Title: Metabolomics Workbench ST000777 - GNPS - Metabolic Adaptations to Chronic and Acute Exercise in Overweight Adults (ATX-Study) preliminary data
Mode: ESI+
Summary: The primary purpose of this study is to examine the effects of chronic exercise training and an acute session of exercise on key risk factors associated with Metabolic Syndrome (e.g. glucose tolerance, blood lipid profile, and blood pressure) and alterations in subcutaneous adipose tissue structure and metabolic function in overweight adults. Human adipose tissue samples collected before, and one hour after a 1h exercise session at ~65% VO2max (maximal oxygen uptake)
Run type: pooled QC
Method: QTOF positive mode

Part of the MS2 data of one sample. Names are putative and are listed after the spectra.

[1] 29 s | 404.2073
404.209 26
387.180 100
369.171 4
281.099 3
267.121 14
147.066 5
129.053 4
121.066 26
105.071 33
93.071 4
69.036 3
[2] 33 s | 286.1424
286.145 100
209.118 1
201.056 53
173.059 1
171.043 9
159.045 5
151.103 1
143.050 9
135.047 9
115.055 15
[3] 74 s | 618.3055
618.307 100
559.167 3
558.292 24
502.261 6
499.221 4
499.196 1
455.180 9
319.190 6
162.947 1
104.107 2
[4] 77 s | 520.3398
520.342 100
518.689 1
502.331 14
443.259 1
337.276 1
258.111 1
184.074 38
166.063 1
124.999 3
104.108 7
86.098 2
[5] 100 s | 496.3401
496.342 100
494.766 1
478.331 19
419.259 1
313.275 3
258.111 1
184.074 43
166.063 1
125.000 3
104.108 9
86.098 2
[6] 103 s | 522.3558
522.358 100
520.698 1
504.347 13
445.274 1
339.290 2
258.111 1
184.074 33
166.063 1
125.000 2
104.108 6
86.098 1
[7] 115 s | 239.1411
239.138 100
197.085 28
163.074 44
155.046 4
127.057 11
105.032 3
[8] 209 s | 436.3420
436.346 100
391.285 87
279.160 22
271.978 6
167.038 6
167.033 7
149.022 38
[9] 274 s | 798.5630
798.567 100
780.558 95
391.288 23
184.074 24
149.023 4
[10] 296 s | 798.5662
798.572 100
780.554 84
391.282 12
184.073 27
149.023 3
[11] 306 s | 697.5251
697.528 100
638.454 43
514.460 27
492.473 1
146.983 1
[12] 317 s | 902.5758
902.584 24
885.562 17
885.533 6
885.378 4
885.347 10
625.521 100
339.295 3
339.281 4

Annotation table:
1 (404.2073): Likely formula C22H26O6 ([M+NH4]+, ion C22H30NO6+).
Annotated peaks: 93.071 C7H9+; 105.071 C8H9+; 121.066 C8H9O+; 147.066 C6H11O4+; 369.171 C22H25O5+ loss of H2O + NH3; 387.180 C22H27O6+ loss of NH3; 404.209 C22H30NO6+ precursor
Possible structures for C22H26O6 [M+NH4]+ (probability): Cc1ccc(C2OC3COC(c4ccc(C)cc4)OC3C(C(O)CO)O2)cc1 47%; Cc1cccc(C2OC3COC(c4cccc(C)c4)OC3C(C(O)CO)O2)c1 6%; Cc1ccccc1C1OC2COC(c3ccccc3C)OC2C(C(O)CO)O1 5%; Cc1ccc(C2OCC(C3OC(c4ccc(C)cc4)OC3C(O)CO)O2)cc1 4%; not listed 38%
2 (286.1424): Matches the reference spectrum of Piperine. Formula C17H19NO3, ion [M+H]+, structure O=C(C=CC=Cc1ccc2c(c1)OCO2)N1CCCCC1. No standard was run, so an isomer is possible.
Annotated peaks: 115.055 C9H7+; 143.050 C10H7O+; 159.045 C10H7O2+; 201.056 C12H9O3+ loss of C5H11N; 286.145 C17H20NO3+ precursor
3 (618.3055): Unknown.
4 (520.3398): lysophosphatidylcholine; LPC 18:2; C26H50NO7P; [M+H]+. The chain is known only by its carbons and double bonds.
Annotated peaks: 86.098 C5H12N+; 104.108 C5H14NO+; 124.999 C2H6O4P+; 184.074 C5H15NO4P+; 502.331 C26H49NO6P+ loss of H2O; 520.342 C26H51NO7P+ precursor
5 (496.3401): Level 3: LPC 16:0 | C24H50NO7P | [M+H]+.
Annotated peaks: 86.098 C5H12N+; 104.108 C5H14NO+; 125.000 C2H6O4P+; 184.074 C5H15NO4P+; 313.275 C19H37O3+; 478.331 C24H49NO6P+ loss of H2O; 496.342 C24H51NO7P+ precursor
6 (522.3558): Level 3: LPC 18:1 | C26H52NO7P | [M+H]+.
Annotated peaks: 86.098 C5H12N+; 104.108 C5H14NO+; 125.000 C2H6O4P+; 184.074 C5H15NO4P+; 339.290 C21H39O3+; 504.347 C26H51NO6P+ loss of H2O; 522.358 C26H53NO7P+ precursor
7 (239.1411): Unassigned.
8 (436.3420): Likely formula C26H42O4 ([M+NH4]+, ion C26H46NO4+).
Annotated peaks: 279.160 C16H23O4+; 391.285 C24H39O4+ loss of C2H7N; 436.346 C26H46NO4+ precursor
9 (798.5630): Likely formula C44H80NO9P ([M+H]+, ion C44H81NO9P+).
Annotated peaks: 149.023 C8H5O3+; 184.074 C5H15NO4P+; 391.288 C24H39O4+; 780.558 C44H79NO8P+ loss of H2O; 798.567 C44H81NO9P+ precursor
10 (798.5662): Likely formula C44H80NO9P ([M+H]+, ion C44H81NO9P+). Likely class: Glycerophospholipids.
Annotated peaks: 184.073 C5H15NO4P+; 780.554 C44H79NO8P+ loss of H2O; 798.572 C44H81NO9P+ precursor
11 (697.5251): [M+Na]+ of SM 32:1;O2, C37H75N2O6P.
Annotated peaks: 514.460 C32H61NNaO2+; 638.454 C34H66NNaO6P+ loss of C3H9N; 697.528 C37H75N2NaO6P+ precursor
12 (902.5758): Level 3: PI 38:5 | C47H81O13P | [M+NH4]+. Only the total of carbons and double bonds is known.
